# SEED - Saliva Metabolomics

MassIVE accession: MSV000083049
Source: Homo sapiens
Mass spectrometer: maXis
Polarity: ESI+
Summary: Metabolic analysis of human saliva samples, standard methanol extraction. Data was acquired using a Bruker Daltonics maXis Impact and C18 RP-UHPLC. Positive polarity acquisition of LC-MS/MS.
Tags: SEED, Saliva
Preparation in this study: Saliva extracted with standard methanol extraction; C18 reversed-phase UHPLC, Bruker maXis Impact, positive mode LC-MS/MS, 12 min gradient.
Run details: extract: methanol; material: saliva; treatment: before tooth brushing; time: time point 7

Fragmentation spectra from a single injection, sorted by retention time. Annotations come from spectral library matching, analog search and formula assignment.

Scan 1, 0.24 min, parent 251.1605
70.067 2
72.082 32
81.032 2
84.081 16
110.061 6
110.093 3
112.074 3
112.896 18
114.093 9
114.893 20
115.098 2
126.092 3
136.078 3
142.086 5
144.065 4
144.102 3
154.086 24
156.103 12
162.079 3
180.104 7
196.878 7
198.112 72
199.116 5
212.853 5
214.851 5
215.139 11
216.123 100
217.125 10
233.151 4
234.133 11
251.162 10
Likely formula C10H22N2O5 ([M+H]+, ion C10H23N2O5+).
Annotated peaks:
  251.162 precursor
  234.133 C10H20NO5+ (loss of NH3)
  216.123 C10H18NO4+ (loss of H2O + NH3)
  215.139 C10H19N2O3+ (loss of 2 H2O)
  198.112 C10H16NO3+ (loss of 2 H2O + NH3)
  156.103 C8H14NO2+ (loss of C2H9NO3)
  154.086 C8H12NO2+ (loss of C2H11NO3)
  142.086 C7H12NO2+ (loss of C3H11NO3)
  114.093 C6H12NO+ (loss of C4H11NO4)
  110.061 C6H8NO+ (loss of C4H15NO4)
  84.081 C5H10N+ (loss of C5H13NO5)
  72.082 C4H10N+ (loss of C6H13NO5)
Chance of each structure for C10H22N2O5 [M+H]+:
  NCCCCNCC(=O)C(O)C(O)C(O)CO (in silico) (0.10)
  NCCCCNCC1(O)OCC(O)C(O)C1O (in silico) (0.06)
  NCCCCNC(C=O)C(O)C(O)C(O)CO (in silico) (0.04)
  none of these (0.80)

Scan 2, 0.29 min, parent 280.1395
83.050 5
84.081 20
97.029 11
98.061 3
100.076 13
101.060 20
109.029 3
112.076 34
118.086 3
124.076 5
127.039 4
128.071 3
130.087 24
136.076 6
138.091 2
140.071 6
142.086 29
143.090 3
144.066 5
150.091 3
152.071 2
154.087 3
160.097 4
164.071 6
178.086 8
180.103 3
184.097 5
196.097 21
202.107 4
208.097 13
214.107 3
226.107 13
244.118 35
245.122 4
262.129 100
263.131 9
Level 3: related to the [M+H]+ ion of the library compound, CC(CO)NC(C=O)C(O)C(O)C(O)CO, with +C2H2O (+42.0106 Da). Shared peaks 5, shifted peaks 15. That gives C11H21NO7 ([M+H]+). The link is tentative.
Annotated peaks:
  262.129 C11H20NO6+ (loss of H2O)
  244.118 C11H18NO5+ (loss of 2 H2O)
  226.107 C11H16NO4+ (loss of 3 H2O)
  214.107 C10H16NO4+ (loss of CH6O3)
  208.097 C11H14NO3+ (loss of H8O4)
  202.107 C9H16NO4+ (loss of C2H6O3)
  196.097 C10H14NO3+ (loss of CH8O4)
  184.097 C9H14NO3+ (loss of C2H8O4)
  180.103 C10H14NO2+ (loss of CH8O5)
  160.097 C7H14NO3+ (loss of C4H8O4)
  154.087 C8H12NO2+ (loss of C3H10O5)
  144.066 C6H10NO3+ (loss of C5H12O4)
  142.086 C7H12NO2+ (loss of C4H10O5)
  140.071 C7H10NO2+ (loss of C4H12O5)
  138.091 C8H12NO+ (loss of C3H10O6)
  130.087 C6H12NO2+ (loss of C5H10O5)
  128.071 C6H10NO2+ (loss of C5H12O5)
  127.039 C6H7O3+ (loss of C5H15NO4)
  124.076 C7H10NO+ (loss of C4H12O6)
  118.086 C5H12NO2+ (loss of C6H10O5)
  112.076 C6H10NO+ (loss of C5H12O6)
  100.076 C5H10NO+ (loss of C6H12O6)
  98.061 C5H8NO+ (loss of C6H14O6)
  97.029 C5H5O2+ (loss of C6H17NO5)
  84.081 C5H10N+ (loss of C6H12O7)

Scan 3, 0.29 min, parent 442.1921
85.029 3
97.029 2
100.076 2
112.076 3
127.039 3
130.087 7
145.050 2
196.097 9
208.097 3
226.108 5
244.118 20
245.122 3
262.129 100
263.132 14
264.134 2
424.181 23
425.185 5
Likely formula C17H31NO12 ([M+H]+, ion C17H32NO12+).
Annotated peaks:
  424.181 C17H30NO11+ (loss of H2O)
  262.129 C11H20NO6+ (loss of C6H12O6)
  244.118 C11H18NO5+ (loss of C6H14O7)
  226.108 C11H16NO4+
  196.097 C10H14NO3+
  130.087 C6H12NO2+

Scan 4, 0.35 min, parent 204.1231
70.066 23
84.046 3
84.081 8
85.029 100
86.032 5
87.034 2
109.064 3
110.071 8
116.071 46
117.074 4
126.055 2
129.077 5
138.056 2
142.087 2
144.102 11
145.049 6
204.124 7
Ion formula C9H18NO4+; adduct and structure open.
Annotated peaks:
  204.124 precursor
  145.049 C6H9O4+ (loss of C3H9N)
  144.102 C7H14NO2+ (loss of C2H4O2)
  116.071 C5H10NO2+ (loss of C4H8O2)
  85.029 C4H5O2+ (loss of C5H13NO2)
  84.081 C5H10N+ (loss of C4H8O4)
  70.066 C4H8N+ (loss of C5H10O4)

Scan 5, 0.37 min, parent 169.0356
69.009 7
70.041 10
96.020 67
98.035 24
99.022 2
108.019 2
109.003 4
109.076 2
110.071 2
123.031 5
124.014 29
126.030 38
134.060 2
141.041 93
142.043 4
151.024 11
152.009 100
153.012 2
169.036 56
Putatively Uric acid (C5H4N4O3, [M+H]+): c1(=O)[nH]c(=O)c2[nH]c(=O)[nH]c2[nH]1.
Annotated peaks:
  169.036 precursor
  151.024 C5H3N4O2+ (loss of H2O)
  141.041 C4H5N4O2+ (loss of CO)
  126.030 C4H4N3O2+ (loss of HNCO)
  124.014 C4H2N3O2+ (loss of CH3NO)
  123.031 C4H3N4O+ (loss of CH2O2)
  98.035 C3H4N3O+ (loss of C2HNO2)
  96.020 C3H2N3O+ (loss of C2H3NO2)
  69.009 C2HN2O+ (loss of C3H4N2O2)

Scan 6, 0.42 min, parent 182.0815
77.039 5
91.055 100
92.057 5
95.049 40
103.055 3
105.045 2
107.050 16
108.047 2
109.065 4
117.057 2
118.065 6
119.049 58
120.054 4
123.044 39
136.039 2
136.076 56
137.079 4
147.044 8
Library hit: Tyrosine; C9H11NO3; [M+H]+; c1(CC(N)C(=O)O)ccc(O)cc1.
Annotated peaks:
  147.044 C9H7O2+ (loss of H2O + NH3)
  136.076 C8H10NO+ tyrosine immonium
  123.044 C7H7O2+ (loss of C2H5NO)
  119.049 C8H7O+ (loss of CH5NO2)
  118.065 C8H8N+ (loss of CH2O2 + H2O)
  109.065 C7H9O+ (*Cc1ccc(O)cc1)
  107.050 C7H7O+ hydroxybenzyl
  103.055 C8H7+ (loss of CH5NO3)
  95.049 C6H7O+ (*c1ccc(O)cc1)
  91.055 C7H7+ benzyl/tropylium
  77.039 C6H5+ phenyl

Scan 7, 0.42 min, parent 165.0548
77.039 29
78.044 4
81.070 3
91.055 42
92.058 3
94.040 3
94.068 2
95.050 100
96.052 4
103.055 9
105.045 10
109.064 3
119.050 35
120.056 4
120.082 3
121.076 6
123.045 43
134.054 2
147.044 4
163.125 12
Ion formula C9H9O3+; adduct and structure open.
Annotated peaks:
  123.045 C7H7O2+ (loss of C2H2O)
  119.050 C8H7O+ (loss of CH2O2)
  103.055 C8H7+ (loss of CH2O3)
  95.050 C6H7O+ (loss of C3H2O2)
  91.055 C7H7+ (loss of C2H2O3)
  77.039 C6H5+ (loss of C3H4O3)

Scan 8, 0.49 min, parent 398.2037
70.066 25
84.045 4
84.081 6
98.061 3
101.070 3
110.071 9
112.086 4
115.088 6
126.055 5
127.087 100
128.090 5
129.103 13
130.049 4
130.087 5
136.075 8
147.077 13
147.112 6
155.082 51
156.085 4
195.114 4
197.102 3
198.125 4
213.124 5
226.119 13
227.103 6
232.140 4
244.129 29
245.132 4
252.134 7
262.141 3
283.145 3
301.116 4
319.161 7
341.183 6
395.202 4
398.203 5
Likely formula C17H27N5O6 ([M+H]+, ion C17H28N5O6+).
Annotated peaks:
  398.203 precursor
  341.183 C15H25N4O5+ (loss of C2H3NO)
  319.161 C12H23N4O6+ (loss of C5H5N)
  252.134 C12H18N3O3+ (loss of C5H10N2O3)
  244.129 C10H18N3O4+ (loss of C7H10N2O2)
  227.103 C10H15N2O4+ (loss of C7H13N3O2)
  226.119 C10H16N3O3+ (loss of C7H12N2O3)
  213.124 C10H17N2O3+ (loss of C7H11N3O3)
  198.125 C9H16N3O2+
  155.082 C7H11N2O2+
  147.112 C6H15N2O2+
  147.077 C5H11N2O3+
  136.075 C8H10NO+
  130.087 C6H12NO2+
  130.049 C5H8NO3+
  129.103 C6H13N2O+
  127.087 C6H11N2O+
  126.055 C6H8NO2+
  115.088 C5H11N2O+
  110.071 C5H8N3+
  84.081 C5H10N+
  70.066 C4H8N+
Chance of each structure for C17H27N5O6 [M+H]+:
  NCC(=O)N1CCCC1C(=O)N1CCCC1C(=O)NC(CCC(N)=O)C(=O)O (in silico) (0.17)
  CC(NC(=O)C1CCCN1C(=O)CN)C(=O)NCC(=O)N1CCCC1C(=O)O (0.08)
  none of these (0.75)

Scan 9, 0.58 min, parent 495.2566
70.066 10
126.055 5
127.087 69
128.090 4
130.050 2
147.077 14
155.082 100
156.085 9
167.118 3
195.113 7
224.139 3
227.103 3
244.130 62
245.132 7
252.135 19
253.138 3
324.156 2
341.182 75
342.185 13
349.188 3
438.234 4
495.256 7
Likely formula C22H34N6O7 ([M+H]+, ion C22H35N6O7+).
Annotated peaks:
  495.256 precursor
  341.182 C15H25N4O5+ (loss of C7H10N2O2)
  252.135 C12H18N3O3+
  244.130 C10H18N3O4+
  195.113 C10H15N2O2+
  155.082 C7H11N2O2+
  147.077 C5H11N2O3+
  127.087 C6H11N2O+
  126.055 C6H8NO2+
  70.066 C4H8N+
Chance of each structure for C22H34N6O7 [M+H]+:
  NCC(=O)N1CCCC1C(=O)N1CCCC1C(=O)N1CCCC1C(=O)NC(CCC(N)=O)C(=O)O (in silico) (0.23)
  none of these (0.77)

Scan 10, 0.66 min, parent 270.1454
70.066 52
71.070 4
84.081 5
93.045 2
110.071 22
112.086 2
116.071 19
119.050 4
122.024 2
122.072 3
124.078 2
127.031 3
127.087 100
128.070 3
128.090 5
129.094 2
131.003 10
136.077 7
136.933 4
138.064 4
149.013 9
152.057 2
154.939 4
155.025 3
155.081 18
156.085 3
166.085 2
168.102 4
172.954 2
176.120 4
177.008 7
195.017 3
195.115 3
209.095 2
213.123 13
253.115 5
Ion formula C12H20N3O4+; adduct and structure open.
Annotated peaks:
  213.123 C10H17N2O3+ (loss of C2H3NO)
  176.120 C10H14N3+ (loss of C2H6O4)
  155.081 C7H11N2O2+ (loss of C5H9NO2)
  136.077 C8H10NO+ (loss of C4H10N2O3)
  127.087 C6H11N2O+ (loss of C6H9NO3)
  119.050 C8H7O+ (loss of C4H13N3O3)
  116.071 C5H10NO2+ (loss of C7H10N2O2)
  110.071 C5H8N3+ (loss of C7H12O4)
  84.081 C5H10N+ (loss of C7H10N2O4)
  70.066 C4H8N+

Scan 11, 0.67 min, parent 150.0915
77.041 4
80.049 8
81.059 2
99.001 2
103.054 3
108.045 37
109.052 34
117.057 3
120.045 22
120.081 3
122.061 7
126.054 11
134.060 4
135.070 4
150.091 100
Ion formula C9H12NO+; adduct and structure open.
Annotated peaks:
  150.091 precursor
  134.060 C8H8NO+ (loss of CH4)
  122.061 C7H8NO+ (loss of C2H4)
  120.081 C8H10N+ (loss of CH2O)
  120.045 C7H6NO+ (loss of C2H6)
  108.045 C6H6NO+ (loss of C3H6)
  103.054 C8H7+ (loss of CH5NO)
  80.049 C5H6N+ (loss of C4H6O)

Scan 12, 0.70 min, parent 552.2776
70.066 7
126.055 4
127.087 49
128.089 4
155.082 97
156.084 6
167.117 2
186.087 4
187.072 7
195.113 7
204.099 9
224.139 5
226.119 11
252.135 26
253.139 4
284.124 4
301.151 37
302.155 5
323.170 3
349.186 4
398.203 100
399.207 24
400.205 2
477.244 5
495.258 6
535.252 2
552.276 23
Likely formula C24H37N7O8 ([M+H]+, ion C24H38N7O8+).
Annotated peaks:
  552.276 precursor
  495.258 C22H35N6O7+ (loss of C2H3NO)
  477.244 C22H33N6O6+ (loss of C2H5NO2)
  398.203 C17H28N5O6+ (loss of C7H10N2O2)
  301.151 C12H21N4O5+
  252.135 C12H18N3O3+
  226.119 C10H16N3O3+
  224.139 C11H18N3O2+
  195.113 C10H15N2O2+
  186.087 C7H12N3O3+
  155.082 C7H11N2O2+
  127.087 C6H11N2O+
  126.055 C6H8NO2+
  70.066 C4H8N+
Chance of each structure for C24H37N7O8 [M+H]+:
  NCC(=O)N1CCCC1C(=O)N1CCCC1C(=O)N1CCCC1C(=O)NC(CCC(N)=O)C(=O)NCC(=O)O (in silico) (0.22)
  none of these (0.78)
